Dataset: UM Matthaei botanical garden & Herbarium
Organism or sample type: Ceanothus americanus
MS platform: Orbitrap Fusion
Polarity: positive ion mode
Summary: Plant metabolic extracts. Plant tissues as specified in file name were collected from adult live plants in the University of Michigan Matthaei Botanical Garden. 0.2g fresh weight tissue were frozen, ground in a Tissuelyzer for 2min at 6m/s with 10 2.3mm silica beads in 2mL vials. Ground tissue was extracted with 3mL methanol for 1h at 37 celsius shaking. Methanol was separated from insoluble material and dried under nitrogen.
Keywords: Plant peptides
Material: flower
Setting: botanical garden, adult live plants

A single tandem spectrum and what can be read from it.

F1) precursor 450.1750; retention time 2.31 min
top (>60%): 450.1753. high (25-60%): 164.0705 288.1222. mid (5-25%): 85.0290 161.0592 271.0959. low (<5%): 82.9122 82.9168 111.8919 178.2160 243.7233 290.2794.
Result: Ion C22H28NO9+, likely [M+H]+ of C22H27NO9; structure open. Class: Isoquinolines and derivatives.
Structure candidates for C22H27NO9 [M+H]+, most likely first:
- OCC1OC(Oc2cc(CC3NCCc4cc(O)c(O)cc43)ccc2O)C(O)C(O)C1O (in silico), p=10%
- OCC1OC(Oc2ccc(CC3NCCc4cc(O)c(O)cc43)cc2O)C(O)C(O)C1O (in silico), p=5%
- COc1cc(C2NCCc3cc(O)c(O)cc32)ccc1OC1OC(CO)C(O)C(O)C1O, p=4%
- something else, p=81%
Assigned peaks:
- 450.1753 C22H28NO9+ precursor
- 288.1222 C16H18NO4+
- 271.0959 C16H15O4+
- 164.0705 C9H10NO2+
- 161.0592 C10H9O2+
- 85.0290 C4H5O2+
